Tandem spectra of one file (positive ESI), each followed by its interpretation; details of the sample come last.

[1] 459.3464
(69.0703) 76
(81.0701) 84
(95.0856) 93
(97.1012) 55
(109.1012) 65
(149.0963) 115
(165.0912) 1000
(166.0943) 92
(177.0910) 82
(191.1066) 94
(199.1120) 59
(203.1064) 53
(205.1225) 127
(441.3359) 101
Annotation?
Composition C29H47O4+; not identified further. Likely class: Prenol lipids. (p = 1.00). Observed at 347 s.
Peaks: 441.3359 C29H45O3+ (loss of H2O) | 205.1225 C13H17O2+ | 203.1064 C13H15O2+ | 199.1120 C14H15O+ | 191.1066 C12H15O2+ | 177.0910 C11H13O2+ | 165.0912 C10H13O2+ | 149.0963 C10H13O+ | 109.1012 C8H13+ | 97.1012 C7H13+ | 95.0856 C7H11+ | 81.0701 C6H9+ | 69.0703 C5H9+

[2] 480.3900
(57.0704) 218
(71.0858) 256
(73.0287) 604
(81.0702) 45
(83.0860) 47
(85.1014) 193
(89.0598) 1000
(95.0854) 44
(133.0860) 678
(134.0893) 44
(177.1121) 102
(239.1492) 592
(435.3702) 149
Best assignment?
Ion C25H54NO7+, likely [M+NH4]+ of C25H50O7; structure open. Likely class: Carboxylic acids and derivatives. (p = 0.93). Observed at 347 s.
Chance of each structure for C25H50O7 [M+NH4]+: 0.11 CCCCCCCCCCCCCCOCCOCCOCCOCCOCCOC=O (in silico) | 0.05 CCCCCCCCCCCCCOCCOCCOCCOCCOCCOC(C)=O | 0.84 not listed
Peaks: 435.3702 C24H51O6+ (loss of CH3NO) | 239.1492 C10H23O6+ | 95.0854 C7H11+ | 85.1014 C6H13+ | 83.0860 C6H11+ | 81.0702 C6H9+ | 73.0287 C3H5O2+ | 71.0858 C5H11+ | 57.0704 C4H9+

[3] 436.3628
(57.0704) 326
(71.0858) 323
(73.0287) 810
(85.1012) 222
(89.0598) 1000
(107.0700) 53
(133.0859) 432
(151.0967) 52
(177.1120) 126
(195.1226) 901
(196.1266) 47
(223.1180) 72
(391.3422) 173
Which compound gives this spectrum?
Ion C23H50NO6+, likely [M+NH4]+ of C23H46O6; structure open. Likely class: Carboxylic acids and derivatives. (p = 0.90). Observed at 348 s.
Chance of each structure for C23H46O6 [M+NH4]+: 0.21 CCCCCCCCCCCCCCOCCOCCOCCOCCOC=O (in silico) | 0.79 not listed
Peaks: 391.3422 C22H47O5+ (loss of CH3NO) | 223.1180 C9H19O6+ | 195.1226 C8H19O5+ | 151.0967 C6H15O4+ | 107.0700 C4H11O3+ | 85.1012 C6H13+ | 73.0287 C3H5O2+ | 71.0858 C5H11+ | 57.0704 C4H9+

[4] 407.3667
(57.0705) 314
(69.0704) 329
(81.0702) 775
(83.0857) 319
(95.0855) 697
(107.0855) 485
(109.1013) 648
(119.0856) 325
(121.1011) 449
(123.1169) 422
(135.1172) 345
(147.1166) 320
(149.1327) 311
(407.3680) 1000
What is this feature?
Composition C30H47+; not identified further. (p = 0.97). Observed at 349 s.
Peaks: 407.3680 precursor | 149.1327 C11H17+ | 147.1166 C11H15+ | 135.1172 C10H15+ | 123.1169 C9H15+ | 121.1011 C9H13+ | 119.0856 C9H11+ | 109.1013 C8H13+ | 107.0855 C8H11+ | 95.0855 C7H11+ | 83.0857 C6H11+ | 81.0702 C6H9+ | 69.0704 C5H9+ | 57.0705 C4H9+

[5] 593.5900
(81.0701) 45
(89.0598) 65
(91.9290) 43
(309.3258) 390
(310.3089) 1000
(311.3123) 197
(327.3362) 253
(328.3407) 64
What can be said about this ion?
Unknown. Observed at 351 s.

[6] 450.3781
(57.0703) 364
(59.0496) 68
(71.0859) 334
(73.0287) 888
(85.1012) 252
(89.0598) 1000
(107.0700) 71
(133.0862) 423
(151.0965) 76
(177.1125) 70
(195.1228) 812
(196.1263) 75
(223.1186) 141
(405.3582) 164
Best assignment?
Ion C24H52NO6+, likely [M+NH4]+ of C24H48O6; structure open. Likely class: Carboxylic acids and derivatives. (p = 0.98). Observed at 353 s.
Chance of each structure for C24H48O6 [M+NH4]+: 0.20 CCCCCCCCCCCCCCCOCCOCCOCCOCCOC=O (in silico) | 0.80 not listed
Peaks: 405.3582 C23H49O5+ (loss of CH3NO) | 223.1186 C9H19O6+ | 195.1228 C8H19O5+ | 151.0965 C6H15O4+ | 107.0700 C4H11O3+ | 85.1012 C6H13+ | 73.0287 C3H5O2+ | 71.0859 C5H11+ | 59.0496 C3H7O+ | 57.0703 C4H9+

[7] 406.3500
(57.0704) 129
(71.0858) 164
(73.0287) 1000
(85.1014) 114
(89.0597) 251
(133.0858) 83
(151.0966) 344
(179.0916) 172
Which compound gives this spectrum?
Ion C22H48NO5+, likely [M+NH4]+ of C22H44O5; structure open. (p = 0.92). Observed at 353 s.
Chance of each structure for C22H44O5 [M+NH4]+: 0.16 CCCCCCCCCCCCCCCOCCOCCOCCOC=O (in silico) | 0.84 not listed
Peaks: 179.0916 C7H15O5+ | 151.0966 C6H15O4+ | 85.1014 C6H13+ | 73.0287 C3H5O2+ | 71.0858 C5H11+ | 57.0704 C4H9+

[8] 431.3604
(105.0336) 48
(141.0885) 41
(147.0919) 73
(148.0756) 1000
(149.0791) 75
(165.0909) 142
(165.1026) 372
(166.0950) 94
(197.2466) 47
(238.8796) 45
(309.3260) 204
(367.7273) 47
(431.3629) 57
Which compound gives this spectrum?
Ion C27H47N2O2+, likely [M+H]+ of C27H46N2O2; structure open. Likely class: Benzene and substituted derivatives. (p = 0.96). Observed at 353 s.
Peaks: 431.3629 precursor | 309.3260 C20H41N2+ | 165.1026 C9H13N2O+ | 165.0909 C10H13O2+ | 148.0756 C9H10NO+ | 147.0919 C9H11N2+ | 105.0336 C7H5O+

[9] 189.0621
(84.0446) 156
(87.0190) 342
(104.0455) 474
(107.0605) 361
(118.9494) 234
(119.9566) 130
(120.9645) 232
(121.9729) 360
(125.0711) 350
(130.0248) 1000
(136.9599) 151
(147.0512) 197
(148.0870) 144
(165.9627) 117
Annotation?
Ion C5H9N4O4+, likely [M+H]+ of C5H8N4O4; structure open. (p = 0.97). Observed at 355 s.
Peaks: 130.0248 C3H4N3O3+ (loss of C2H5NO) | 87.0190 C2H3N2O2+ | 84.0446 C4H6NO+

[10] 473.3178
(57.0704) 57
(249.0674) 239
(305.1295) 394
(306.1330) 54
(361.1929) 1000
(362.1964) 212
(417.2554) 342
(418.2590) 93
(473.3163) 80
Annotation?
Ion C29H46O3P+, likely [M+H]+ of C29H45O3P; structure open. Likely class: Benzene and substituted derivatives. (p = 0.94). Observed at 357 s.
Chance of each structure for C29H45O3P [M+H]+: 0.25 CC(C)(C)c1ccc(OP(C)(=O)Oc2ccc(C(C)(C)C)cc2C(C)(C)C)c(C(C)(C)C)c1 | 0.14 bis(2,4-ditert-butylphenyl) methyl phosphite, COP(Oc1ccc(C(C)(C)C)cc1C(C)(C)C)Oc1ccc(C(C)(C)C)cc1C(C)(C)C | 0.11 Cc1cc(C(C)(C)C)c(OP(O)Oc2ccc(C(C)(C)C)cc2C(C)(C)C)c(C(C)(C)C)c1 | 0.50 not listed
Peaks: 473.3163 precursor | 417.2554 C25H38O3P+ (loss of C4H8) | 361.1929 C21H30O3P+ | 305.1295 C17H22O3P+ | 249.0674 C13H14O3P+ | 57.0704 C4H9+

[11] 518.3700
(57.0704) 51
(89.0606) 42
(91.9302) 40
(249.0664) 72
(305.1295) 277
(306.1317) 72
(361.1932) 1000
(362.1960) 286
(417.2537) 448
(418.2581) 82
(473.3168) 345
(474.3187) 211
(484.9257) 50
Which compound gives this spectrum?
Unassigned. Observed at 357 s.

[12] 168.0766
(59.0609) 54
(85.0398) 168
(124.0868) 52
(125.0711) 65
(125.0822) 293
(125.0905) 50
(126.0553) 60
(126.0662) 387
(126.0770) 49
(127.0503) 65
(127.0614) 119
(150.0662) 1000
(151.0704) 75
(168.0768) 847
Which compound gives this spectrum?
Ion C7H10N3O2+, likely [M+H]+ of C7H9N3O2; structure open. (p = 0.86). Observed at 359 s.
Peaks: 168.0768 precursor | 150.0662 C7H8N3O+ (loss of H2O) | 127.0503 C5H7N2O2+ (loss of C2H3N) | 126.0662 C5H8N3O+ (loss of C2H2O) | 126.0553 C6H8NO2+ (loss of CH2N2) | 125.0711 C6H9N2O+ (loss of HNCO) | 124.0868 C6H10N3+ (loss of CO2) | 85.0398 C3H5N2O+ (loss of C4H5NO) | 59.0609 C2H7N2+

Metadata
Source: Mus musculus
MS platform: Q Exactive
Preparation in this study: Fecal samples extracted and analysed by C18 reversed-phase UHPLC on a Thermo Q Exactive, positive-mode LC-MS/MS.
Run details: medium: high-fat diet; method: C18 RP UHPLC, Q Exactive, positive mode; time: before sleep disruption; latitude and longitude as deposited: 42.06 N, 87.67 W; treatment: sleep disruption; strain: C57BL/6N; material: feces
Dataset: ONR MouseStudy
Tags: Sleep Disruption
Accession: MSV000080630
